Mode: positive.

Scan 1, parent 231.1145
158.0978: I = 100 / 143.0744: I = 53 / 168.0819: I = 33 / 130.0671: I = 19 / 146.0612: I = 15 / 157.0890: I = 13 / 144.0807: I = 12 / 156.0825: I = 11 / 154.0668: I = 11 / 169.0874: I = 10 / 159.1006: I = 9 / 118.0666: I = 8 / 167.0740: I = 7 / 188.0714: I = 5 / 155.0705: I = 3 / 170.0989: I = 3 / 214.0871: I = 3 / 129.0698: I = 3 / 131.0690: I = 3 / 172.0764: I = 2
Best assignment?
Neutral formula C13H14N2O2 ([M+H]+); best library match Tetrahydroharman-3-carboxylic acid, SMILES CC1NC(C(=O)O)Cc2c1[nH]c1ccccc21. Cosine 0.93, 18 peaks. RT 1.9 min.
Peak formulas, by exact mass: 214.0871 = C13H12NO2+ (NH3 lost); 188.0714 = C11H10NO2+ (C2H5N lost); 170.0989 = C12H12N+ (CH3NO2 lost); 168.0819 = C12H10N+ (CH5NO2 lost); 158.0978 = C11H12N+ (C2H3NO2 lost); 157.0890 = C11H11N+•; 156.0825 = C11H10N+ (C2H5NO2 lost); 154.0668 = C11H8N+ (C2H7NO2 lost); 146.0612 = C9H8NO+ (C4H7NO lost); 143.0744 = C10H9N+•; 130.0671 = C9H8N+ indolylmethyl (quinolinium); 118.0666 = C8H8N+

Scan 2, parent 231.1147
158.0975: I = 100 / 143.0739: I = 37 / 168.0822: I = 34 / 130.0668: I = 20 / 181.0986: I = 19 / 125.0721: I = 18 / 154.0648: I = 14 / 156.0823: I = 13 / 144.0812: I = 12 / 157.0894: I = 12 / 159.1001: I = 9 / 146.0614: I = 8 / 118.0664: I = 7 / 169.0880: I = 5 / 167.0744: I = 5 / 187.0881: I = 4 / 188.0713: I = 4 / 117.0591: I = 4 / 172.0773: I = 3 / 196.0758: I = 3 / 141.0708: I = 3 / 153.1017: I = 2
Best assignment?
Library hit: Tetrahydroharman-3-carboxylic acid; C13H14N2O2; [M+H]+; CC1NC(C(=O)O)Cc2c1[nH]c1ccccc21. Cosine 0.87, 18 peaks. RT 2.7 min.
Peak formulas, by exact mass: 188.0713 = C11H10NO2+ (C2H5N lost); 168.0822 = C12H10N+ (CH5NO2 lost); 158.0975 = C11H12N+ (C2H3NO2 lost); 157.0894 = C11H11N+•; 156.0823 = C11H10N+ (C2H5NO2 lost); 146.0614 = C9H8NO+ (C4H7NO lost); 144.0812 = C10H10N+ (C3H5NO2 lost); 143.0739 = C10H9N+•; 130.0668 = C9H8N+ indolylmethyl (quinolinium); 118.0664 = C8H8N+

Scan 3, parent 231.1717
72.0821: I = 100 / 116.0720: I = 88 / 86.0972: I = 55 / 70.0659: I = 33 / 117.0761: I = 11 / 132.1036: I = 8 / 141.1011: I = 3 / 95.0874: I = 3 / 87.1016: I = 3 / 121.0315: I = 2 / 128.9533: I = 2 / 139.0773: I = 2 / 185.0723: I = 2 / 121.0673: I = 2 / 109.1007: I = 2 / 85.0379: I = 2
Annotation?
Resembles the [M+H]+ spectrum of Leucylproline (CC(C)CC(N)C(=O)N1CCCC1C(=O)O, m/z 229.1547); the precursor differs by +H2. Likely C11H22N2O3, observed as [M+H]+. The link is tentative. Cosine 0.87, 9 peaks. RT 1.3 min.
Peak formulas, by exact mass: 132.1036 = C6H14NO2+ (C5H9NO lost); 116.0720 = C5H10NO2+; 95.0874 = C7H11+; 86.0972 = C5H12N+; 72.0821 = C4H10N+; 70.0659 = C4H8N+

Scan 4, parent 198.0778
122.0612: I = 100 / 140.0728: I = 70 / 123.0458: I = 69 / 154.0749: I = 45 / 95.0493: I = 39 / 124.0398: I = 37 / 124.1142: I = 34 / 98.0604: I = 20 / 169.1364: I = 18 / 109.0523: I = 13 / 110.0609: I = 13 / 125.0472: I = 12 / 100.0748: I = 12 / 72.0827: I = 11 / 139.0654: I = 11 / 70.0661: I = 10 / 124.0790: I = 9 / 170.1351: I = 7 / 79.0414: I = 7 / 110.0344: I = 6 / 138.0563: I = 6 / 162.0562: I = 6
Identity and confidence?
Ion C9H12NO4+, likely [M+H]+ of C9H11NO4; structure open. RT 1.9 min.
Peak formulas, by exact mass: 162.0562 = C9H8NO2+ (2 H2O lost); 140.0728 = C7H10NO2+ (C2H2O2 lost); 138.0563 = C7H8NO2+ (C2H4O2 lost); 125.0472 = C6H7NO2+•; 124.0398 = C6H6NO2+ (C3H6O2 lost); 123.0458 = C7H7O2+ (C2H5NO2 lost); 122.0612 = C7H8NO+ (C2H4O3 lost); 110.0609 = C6H8NO+ (C3H4O3 lost); 109.0523 = C6H7NO+•; 98.0604 = C5H8NO+; 95.0493 = C6H7O+; 70.0661 = C4H8N+

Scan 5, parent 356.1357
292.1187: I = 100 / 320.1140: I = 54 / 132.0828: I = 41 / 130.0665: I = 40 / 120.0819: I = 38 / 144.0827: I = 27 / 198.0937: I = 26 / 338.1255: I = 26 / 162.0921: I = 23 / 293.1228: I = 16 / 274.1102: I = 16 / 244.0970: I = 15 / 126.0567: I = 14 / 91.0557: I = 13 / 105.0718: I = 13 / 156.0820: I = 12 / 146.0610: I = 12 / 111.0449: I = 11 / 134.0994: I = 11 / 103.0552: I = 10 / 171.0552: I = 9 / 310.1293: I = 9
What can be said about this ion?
Ion C16H22NO8+, likely [M+H]+ of C16H21NO8; structure open. RT 1.1 min.
Chance of each structure for C16H21NO8 [M+H]+: 0.10 COC1C(C(=O)NC(Cc2ccccc2)C(=O)O)OC(O)C(O)C1O (in silico); 0.03 COC1C(O)OC(C(=O)NC(Cc2ccccc2)C(=O)O)C(O)C1O (in silico); 0.87 none of these
Peak formulas, by exact mass: 338.1255 = C16H20NO7+ (H2O lost); 320.1140 = C16H18NO6+ (2 H2O lost); 310.1293 = C15H20NO6+ (CH2O2 lost); 292.1187 = C15H18NO5+ (CH2O2 + H2O lost); 274.1102 = C15H16NO4+ (CH6O4 lost); 244.0970 = C11H16O6+•; 198.0937 = C13H12NO+; 162.0921 = C10H12NO+; 156.0820 = C11H10N+; 146.0610 = C9H8NO+; 144.0827 = C10H10N+; 132.0828 = C9H10N+; 130.0665 = C9H8N+; 126.0567 = C6H8NO2+; 120.0819 = C8H10N+; 111.0449 = C6H7O2+; 105.0718 = C8H9+; 103.0552 = C8H7+; 91.0557 = C7H7+

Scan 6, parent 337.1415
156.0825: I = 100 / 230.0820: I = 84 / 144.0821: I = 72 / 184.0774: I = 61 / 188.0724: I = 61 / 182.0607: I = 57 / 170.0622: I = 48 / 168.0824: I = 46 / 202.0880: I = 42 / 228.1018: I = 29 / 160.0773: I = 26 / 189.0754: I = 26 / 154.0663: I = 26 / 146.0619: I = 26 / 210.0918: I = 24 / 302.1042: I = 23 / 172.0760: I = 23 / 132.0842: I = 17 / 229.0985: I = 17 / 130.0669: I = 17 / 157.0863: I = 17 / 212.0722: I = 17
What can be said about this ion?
Ion C16H21N2O6+, likely [M+H]+ of C16H20N2O6; structure open. RT 1.1 min.
Chance of each structure for C16H20N2O6 [M+H]+: 0.08 O=C(O)C1Cc2c([nH]c3ccccc23)C(C(O)C(O)C(O)CO)N1; 0.06 NC(Cc1c(C2OC(CO)C(O)C2O)[nH]c2ccccc12)C(=O)O (in silico); 0.04 NC(Cc1c(C2OCC(O)C(O)C2O)[nH]c2ccccc12)C(=O)O; 0.82 none of these
Peak formulas, by exact mass: 302.1042 = C16H16NO5+ (H2O + NH3 lost); 230.0820 = C13H12NO3+; 229.0985 = C13H13N2O2+; 228.1018 = C11H16O5+•; 212.0722 = C13H10NO2+; 210.0918 = C14H12NO+; 202.0880 = C12H12NO2+; 188.0724 = C11H10NO2+; 184.0774 = C12H10NO+; 182.0607 = C12H8NO+; 172.0760 = C11H10NO+; 170.0622 = C11H8NO+; 168.0824 = C12H10N+; 160.0773 = C10H10NO+; 156.0825 = C11H10N+; 154.0663 = C11H8N+; 146.0619 = C9H8NO+; 144.0821 = C10H10N+; 130.0669 = C9H8N+

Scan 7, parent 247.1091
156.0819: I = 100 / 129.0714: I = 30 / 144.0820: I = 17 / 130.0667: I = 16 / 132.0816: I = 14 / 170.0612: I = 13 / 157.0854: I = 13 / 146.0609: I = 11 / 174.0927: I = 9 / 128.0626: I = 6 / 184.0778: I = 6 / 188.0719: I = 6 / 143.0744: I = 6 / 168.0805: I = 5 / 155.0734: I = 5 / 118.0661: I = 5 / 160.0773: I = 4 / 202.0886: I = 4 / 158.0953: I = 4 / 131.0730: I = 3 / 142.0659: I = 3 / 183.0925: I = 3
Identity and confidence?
Ion C13H15N2O3+, likely [M+H]+ of C13H14N2O3; structure open. RT 1.5 min.
Chance of each structure for C13H14N2O3 [M+H]+: 0.38 O=C(O)C1Cc2c([nH]c3ccccc23)C(CO)N1; 0.04 3-(2-acetyl-1H-indol-3-yl)-2-aminopropanoic acid, CC(=O)c1[nH]c2ccccc2c1CC(N)C(=O)O; 0.03 3-(3-acetylindol-3-yl)-2-aminopropanoic acid, CC(=O)C1(CC(N)C(=O)O)C=Nc2ccccc21; 0.55 none of these
Peak formulas, by exact mass: 188.0719 = C11H10NO2+ (C2H5NO lost); 184.0778 = C12H10NO+ (CH5NO2 lost); 174.0927 = C11H12NO+ (C2H3NO2 lost); 170.0612 = C11H8NO+ (C2H7NO2 lost); 160.0773 = C10H10NO+ (C3H5NO2 lost); 156.0819 = C11H10N+ (C2H5NO3 lost); 146.0609 = C9H8NO+; 144.0820 = C10H10N+; 132.0816 = C9H10N+; 130.0667 = C9H8N+; 129.0714 = C10H9+; 118.0661 = C8H8N+

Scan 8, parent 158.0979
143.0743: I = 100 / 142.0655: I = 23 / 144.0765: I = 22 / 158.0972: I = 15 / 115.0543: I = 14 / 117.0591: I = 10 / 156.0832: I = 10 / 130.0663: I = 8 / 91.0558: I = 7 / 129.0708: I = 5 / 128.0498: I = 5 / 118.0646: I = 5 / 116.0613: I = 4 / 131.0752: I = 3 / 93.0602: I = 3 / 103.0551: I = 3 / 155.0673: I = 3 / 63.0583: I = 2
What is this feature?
Composition C11H12N+; not identified further. May be an in-source fragment. RT 2.8 min.
Peak formulas, by exact mass: 158.0972 = C11H12N+ (precursor); 143.0743 = C10H9N+•; 142.0655 = C10H8N+ (CH4 lost); 130.0663 = C9H8N+ (C2H4 lost); 129.0708 = C10H9+ (CH3N lost); 128.0498 = C9H6N+ (C2H6 lost); 117.0591 = C8H7N+•; 115.0543 = C9H7+ (C2H5N lost); 91.0558 = C7H7+ (C4H5N lost)

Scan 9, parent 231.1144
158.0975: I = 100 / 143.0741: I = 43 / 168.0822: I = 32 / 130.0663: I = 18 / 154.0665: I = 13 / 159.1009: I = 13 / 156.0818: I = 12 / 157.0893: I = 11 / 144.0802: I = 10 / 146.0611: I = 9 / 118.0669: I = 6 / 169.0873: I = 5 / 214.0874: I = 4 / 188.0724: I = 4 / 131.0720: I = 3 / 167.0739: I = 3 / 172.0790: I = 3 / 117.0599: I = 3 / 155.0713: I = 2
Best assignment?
[M+H]+ of Tetrahydroharman-3-carboxylic acid (C13H14N2O2); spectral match. CC1NC(C(=O)O)Cc2c1[nH]c1ccccc21. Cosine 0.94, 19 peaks. RT 2.8 min.
Peak formulas, by exact mass: 214.0874 = C13H12NO2+ (NH3 lost); 188.0724 = C11H10NO2+ (C2H5N lost); 168.0822 = C12H10N+ (CH5NO2 lost); 158.0975 = C11H12N+ (C2H3NO2 lost); 157.0893 = C11H11N+•; 156.0818 = C11H10N+ (C2H5NO2 lost); 154.0665 = C11H8N+ (C2H7NO2 lost); 146.0611 = C9H8NO+ (C4H7NO lost); 143.0741 = C10H9N+•; 130.0663 = C9H8N+ indolylmethyl (quinolinium); 118.0669 = C8H8N+

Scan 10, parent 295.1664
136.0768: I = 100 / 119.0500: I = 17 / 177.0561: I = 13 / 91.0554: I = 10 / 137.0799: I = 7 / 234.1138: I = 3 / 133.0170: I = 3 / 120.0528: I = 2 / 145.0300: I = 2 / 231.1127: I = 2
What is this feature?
H-Tyr-Leu-OH, CC(C)CC(NC(=O)C(N)Cc1ccc(O)cc1)C(=O)O or a close isomer (C15H22N2O4, [M+H]+). RT 2.3 min.
Chance of each structure for C15H22N2O4 [M+H]+: 0.39 H-Tyr-Leu-OH, CC(C)CC(NC(=O)C(N)Cc1ccc(O)cc1)C(=O)O; 0.09 H-Tyr-Ile-OH, CCC(C)C(NC(=O)C(N)Cc1ccc(O)cc1)C(=O)O; 0.52 none of these
Peak formulas, by exact mass: 177.0561 = C10H9O3+; 136.0768 = C8H10NO+; 119.0500 = C8H7O+; 91.0554 = C7H7+

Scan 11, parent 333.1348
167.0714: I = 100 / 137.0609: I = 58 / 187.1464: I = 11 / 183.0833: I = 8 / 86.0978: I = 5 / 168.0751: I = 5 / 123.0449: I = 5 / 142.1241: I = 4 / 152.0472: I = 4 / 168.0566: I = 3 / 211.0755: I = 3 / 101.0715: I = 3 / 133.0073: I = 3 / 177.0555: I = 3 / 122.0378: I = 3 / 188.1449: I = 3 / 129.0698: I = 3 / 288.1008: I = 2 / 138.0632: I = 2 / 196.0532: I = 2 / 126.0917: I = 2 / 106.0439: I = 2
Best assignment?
Composition C18H21O6+; not identified further. RT 2.2 min.
Peak formulas, by exact mass: 183.0833 = C13H11O+; 167.0714 = C9H11O3+; 137.0609 = C8H9O2+; 123.0449 = C7H7O2+

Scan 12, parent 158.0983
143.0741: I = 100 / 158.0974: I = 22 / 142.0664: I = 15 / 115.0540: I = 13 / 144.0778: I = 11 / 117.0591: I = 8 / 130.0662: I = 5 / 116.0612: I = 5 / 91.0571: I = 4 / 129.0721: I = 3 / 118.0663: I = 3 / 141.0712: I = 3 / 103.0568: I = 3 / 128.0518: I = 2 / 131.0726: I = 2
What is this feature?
Composition C11H12N+; not identified further. May be an in-source fragment. RT 2.0 min.
Peak formulas, by exact mass: 158.0974 = C11H12N+ (precursor); 143.0741 = C10H9N+•; 142.0664 = C10H8N+ (CH4 lost); 130.0662 = C9H8N+ (C2H4 lost)

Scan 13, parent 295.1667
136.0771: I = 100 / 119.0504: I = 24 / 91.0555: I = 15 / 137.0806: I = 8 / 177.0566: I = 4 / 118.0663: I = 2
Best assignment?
H-Tyr-Leu-OH, CC(C)CC(NC(=O)C(N)Cc1ccc(O)cc1)C(=O)O or a close isomer (C15H22N2O4, [M+H]+). RT 2.3 min.
Chance of each structure for C15H22N2O4 [M+H]+: 0.41 H-Tyr-Leu-OH, CC(C)CC(NC(=O)C(N)Cc1ccc(O)cc1)C(=O)O; 0.09 H-Tyr-Ile-OH, CCC(C)C(NC(=O)C(N)Cc1ccc(O)cc1)C(=O)O; 0.50 none of these
Peak formulas, by exact mass: 177.0566 = C10H9O3+; 136.0771 = C8H10NO+; 119.0504 = C8H7O+; 91.0555 = C7H7+

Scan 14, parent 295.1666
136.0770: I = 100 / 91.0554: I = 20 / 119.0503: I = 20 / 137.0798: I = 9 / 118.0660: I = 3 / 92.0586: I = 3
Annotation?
C15H22N2O4, seen as [M+H]+. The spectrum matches H-Tyr-Leu-OH, CC(C)CC(NC(=O)C(N)Cc1ccc(O)cc1)C(=O)O (MSI level 2). Could also be H-Tyr-Ile-OH (CCC(C)C(NC(=O)C(N)Cc1ccc(O)cc1)C(=O)O). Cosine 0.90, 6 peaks. RT 2.4 min.
Peak formulas, by exact mass: 136.0770 = C8H10NO+; 119.0503 = C8H7O+; 91.0554 = C7H7+

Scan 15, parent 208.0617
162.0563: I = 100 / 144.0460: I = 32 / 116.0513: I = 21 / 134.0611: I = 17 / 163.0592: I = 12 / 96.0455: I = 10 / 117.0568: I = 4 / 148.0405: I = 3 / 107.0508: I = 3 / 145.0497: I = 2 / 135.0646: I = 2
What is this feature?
Ion C10H10NO4+, likely [M+H]+ of C10H9NO4; structure open. RT 1.7 min.
Chance of each structure for C10H9NO4 [M+H]+: 0.14 2-(7-hydroxy-2-oxo-1,3-dihydroindol-3-yl)acetic acid, O=C(O)CC1C(=O)Nc2c(O)cccc21; 0.05 2-(6-hydroxy-2-oxo-1,3-dihydroindol-3-yl)acetic acid, O=C(O)CC1C(=O)Nc2cc(O)ccc21; 0.03 2-(5-hydroxy-2-oxo-1,3-dihydroindol-3-yl)acetic acid, O=C(O)CC1C(=O)Nc2ccc(O)cc21 (in silico); 0.78 none of these
Peak formulas, by exact mass: 162.0563 = C9H8NO2+ (CH2O2 lost); 144.0460 = C9H6NO+ (CH2O2 + H2O lost); 134.0611 = C8H8NO+ (C2H2O3 lost); 116.0513 = C8H6N+ (C2H4O4 lost); 96.0455 = C5H6NO+

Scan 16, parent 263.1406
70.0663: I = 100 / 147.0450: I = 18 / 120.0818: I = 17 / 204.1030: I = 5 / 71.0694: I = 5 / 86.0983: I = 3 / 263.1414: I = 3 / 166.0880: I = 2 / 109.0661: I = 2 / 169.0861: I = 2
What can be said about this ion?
Composition C14H19N2O3+; not identified further. RT 1.4 min.
Peak formulas, by exact mass: 263.1414 = C14H19N2O3+ (precursor); 204.1030 = C12H14NO2+ (C2H5NO lost); 147.0450 = C9H7O2+; 120.0818 = C8H10N+; 70.0663 = C4H8N+

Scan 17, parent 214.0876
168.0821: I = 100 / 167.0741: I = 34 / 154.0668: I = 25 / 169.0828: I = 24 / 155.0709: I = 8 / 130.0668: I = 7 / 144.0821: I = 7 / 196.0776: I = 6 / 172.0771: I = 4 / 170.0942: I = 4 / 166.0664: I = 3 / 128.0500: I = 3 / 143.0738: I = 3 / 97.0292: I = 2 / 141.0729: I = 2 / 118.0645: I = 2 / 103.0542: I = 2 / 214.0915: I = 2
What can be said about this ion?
Composition C13H12NO2+; not identified further. RT 2.0 min.
Peak formulas, by exact mass: 196.0776 = C13H10NO+ (H2O lost); 172.0771 = C11H10NO+ (C2H2O lost); 168.0821 = C12H10N+ (CH2O2 lost); 167.0741 = C12H9N+•; 154.0668 = C11H8N+ (C2H4O2 lost); 144.0821 = C10H10N+ (C3H2O2 lost); 130.0668 = C9H8N+ (C4H4O2 lost)

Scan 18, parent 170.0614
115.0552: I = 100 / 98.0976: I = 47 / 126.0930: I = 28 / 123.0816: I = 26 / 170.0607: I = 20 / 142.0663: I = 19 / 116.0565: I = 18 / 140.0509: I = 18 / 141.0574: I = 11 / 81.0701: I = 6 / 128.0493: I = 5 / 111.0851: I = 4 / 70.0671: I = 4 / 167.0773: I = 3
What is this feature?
Ion C11H8NO+, likely [M+H]+ of C11H7NO; structure open. RT 1.6 min.
Chance of each structure for C11H7NO [M+H]+: 0.08 isochromeno[4,3-b]pyrrole, c1ccc2c3nccc-3occ2c1; 0.04 isochromeno[3,4-c]pyrrole, c1ccc2c3cncc-3occ2c1; 0.88 none of these
Peak formulas, by exact mass: 170.0607 = C11H8NO+ (precursor); 142.0663 = C10H8N+ (CO lost); 141.0574 = C10H7N+•; 140.0509 = C10H6N+ (CH2O lost); 115.0552 = C9H7+ (C2HNO lost)

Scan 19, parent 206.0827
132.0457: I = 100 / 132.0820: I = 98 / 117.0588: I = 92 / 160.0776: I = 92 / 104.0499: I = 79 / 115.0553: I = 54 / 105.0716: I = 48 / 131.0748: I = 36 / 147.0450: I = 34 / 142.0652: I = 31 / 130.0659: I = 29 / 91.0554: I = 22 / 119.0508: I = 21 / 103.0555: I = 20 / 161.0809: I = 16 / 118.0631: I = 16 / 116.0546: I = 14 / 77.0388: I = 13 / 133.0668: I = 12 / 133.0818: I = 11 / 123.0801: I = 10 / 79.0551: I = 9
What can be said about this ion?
Ion C11H12NO3+, likely [M+H]+ of C11H11NO3; structure open. RT 1.5 min.
Peak formulas, by exact mass: 160.0776 = C10H10NO+ (CH2O2 lost); 147.0450 = C9H7O2+ (C2H5NO lost); 133.0668 = C9H9O+ (C2H3NO2 lost); 132.0820 = C9H10N+ (C2H2O3 lost); 132.0457 = C8H6NO+ (C3H6O2 lost); 131.0748 = C9H9N+•; 130.0659 = C9H8N+ (C2H4O3 lost); 119.0508 = C8H7O+ (C3H5NO2 lost); 117.0588 = C8H7N+•; 115.0553 = C9H7+ (C2H5NO3 lost); 105.0716 = C8H9+; 104.0499 = C7H6N+; 103.0555 = C8H7+; 91.0554 = C7H7+; 79.0551 = C6H7+; 77.0388 = C6H5+

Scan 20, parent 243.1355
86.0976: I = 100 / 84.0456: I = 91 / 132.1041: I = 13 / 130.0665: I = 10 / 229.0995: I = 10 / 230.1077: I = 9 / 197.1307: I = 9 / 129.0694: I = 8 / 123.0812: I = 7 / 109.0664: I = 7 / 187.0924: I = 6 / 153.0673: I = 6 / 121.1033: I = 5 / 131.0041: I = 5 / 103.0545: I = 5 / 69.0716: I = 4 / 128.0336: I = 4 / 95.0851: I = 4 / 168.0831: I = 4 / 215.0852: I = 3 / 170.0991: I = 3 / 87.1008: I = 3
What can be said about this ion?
Composition C11H19N2O4+; not identified further. RT 2.7 min.
Peak formulas, by exact mass: 197.1307 = C10H17N2O2+ (CH2O2 lost); 153.0673 = C7H9N2O2+ (C4H10O2 lost); 132.1041 = C6H14NO2+; 130.0665 = C9H8N+; 123.0812 = C8H11O+; 121.1033 = C9H13+; 109.0664 = C7H9O+; 103.0545 = C8H7+; 86.0976 = C5H12N+; 84.0456 = C4H6NO+; 69.0716 = C5H9+

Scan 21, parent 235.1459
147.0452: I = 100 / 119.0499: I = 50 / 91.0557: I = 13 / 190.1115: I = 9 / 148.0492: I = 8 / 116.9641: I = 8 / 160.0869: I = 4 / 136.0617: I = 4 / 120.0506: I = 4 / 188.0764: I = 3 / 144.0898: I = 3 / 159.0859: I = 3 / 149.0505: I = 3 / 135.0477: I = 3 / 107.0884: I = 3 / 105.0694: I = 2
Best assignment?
Ion C13H19N2O2+, likely [M+H]+ of C13H18N2O2; structure open. RT 1.4 min.
Chance of each structure for C13H18N2O2 [M+H]+: 0.30 Coumaroyl putrescin, NCCCCNC(=O)C=Cc1ccc(O)cc1; 0.70 none of these
Peak formulas, by exact mass: 147.0452 = C9H7O2+ (C4H12N2 lost); 119.0499 = C8H7O+; 91.0557 = C7H7+

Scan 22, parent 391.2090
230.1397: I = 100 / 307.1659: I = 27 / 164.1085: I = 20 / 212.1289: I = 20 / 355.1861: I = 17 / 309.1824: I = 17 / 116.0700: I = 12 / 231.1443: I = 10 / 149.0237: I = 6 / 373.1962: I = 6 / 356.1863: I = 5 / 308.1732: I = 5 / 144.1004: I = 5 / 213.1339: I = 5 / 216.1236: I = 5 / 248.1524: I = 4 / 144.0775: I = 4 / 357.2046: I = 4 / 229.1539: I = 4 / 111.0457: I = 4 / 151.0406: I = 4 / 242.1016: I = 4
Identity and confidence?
Ion C17H31N2O8+, likely [M+H]+ of C17H30N2O8; structure open. Likely class: Carboxylic acids and derivatives. RT 1.3 min.
Chance of each structure for C17H30N2O8 [M+H]+: 0.17 CC(C)CC(NCC(=O)C(O)C(O)C(O)CO)C(=O)N1CCCC1C(=O)O (in silico); 0.03 CCC(C)C(NCC(=O)C(O)C(O)C(O)CO)C(=O)N1CCCC1C(=O)O (in silico); 0.80 none of these
Peak formulas, by exact mass: 309.1824 = C16H25N2O4+ (CH6O4 lost); 308.1732 = C13H26NO7+ (C4H5NO lost); 248.1524 = C11H22NO5+; 230.1397 = C11H20NO4+; 216.1236 = C10H18NO4+; 212.1289 = C11H18NO3+; 164.1085 = C10H14NO+; 149.0237 = C8H5O3+

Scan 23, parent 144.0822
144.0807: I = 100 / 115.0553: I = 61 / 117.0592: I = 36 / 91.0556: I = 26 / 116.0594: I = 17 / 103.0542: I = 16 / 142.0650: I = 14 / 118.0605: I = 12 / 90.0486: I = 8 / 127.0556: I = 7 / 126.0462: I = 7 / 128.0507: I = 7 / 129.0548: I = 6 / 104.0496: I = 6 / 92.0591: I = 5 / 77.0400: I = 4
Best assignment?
Composition C10H10N+; not identified further. Likely class: Indoles and derivatives. RT 1.4 min.
Peak formulas, by exact mass: 144.0807 = C10H10N+ (precursor); 128.0507 = C9H6N+ (CH4 lost); 127.0556 = C10H7+ (NH3 lost); 117.0592 = C8H7N+•; 115.0553 = C9H7+ (CH3N lost); 104.0496 = C7H6N+ (C3H4 lost); 103.0542 = C8H7+ (C2H3N lost); 91.0556 = C7H7+ (C3H3N lost); 77.0400 = C6H5+ (C4H5N lost)

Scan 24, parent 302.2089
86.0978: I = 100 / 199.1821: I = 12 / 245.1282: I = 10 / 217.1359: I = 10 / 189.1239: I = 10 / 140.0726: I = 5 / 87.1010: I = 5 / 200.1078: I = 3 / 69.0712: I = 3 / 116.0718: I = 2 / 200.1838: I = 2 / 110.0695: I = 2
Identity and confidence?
Ion C14H28N3O4+, likely [M+H]+ of C14H27N3O4; structure open. RT 1.1 min.
Peak formulas, by exact mass: 217.1359 = C13H17N2O+ (CH11NO3 lost); 199.1821 = C11H23N2O+; 189.1239 = C8H17N2O3+; 140.0726 = C7H10NO2+; 86.0978 = C5H12N+

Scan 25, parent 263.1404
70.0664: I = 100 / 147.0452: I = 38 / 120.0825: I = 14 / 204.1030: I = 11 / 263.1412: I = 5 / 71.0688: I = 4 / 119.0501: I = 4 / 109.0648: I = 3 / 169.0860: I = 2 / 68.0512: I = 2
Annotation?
Composition C14H19N2O3+; not identified further. RT 1.4 min.
Peak formulas, by exact mass: 263.1412 = C14H19N2O3+ (precursor); 204.1030 = C12H14NO2+ (C2H5NO lost); 147.0452 = C9H7O2+; 120.0825 = C8H10N+; 70.0664 = C4H8N+

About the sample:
Organism or sample type: Zea mays
Mass spectrometer: maXis
Preparation in this study: Foodomics extraction protocol for silage samples; LC-MS on a maXis QTOF instrument.
Material: corn silage
Project: Corn silage samples 2017-2018
Repository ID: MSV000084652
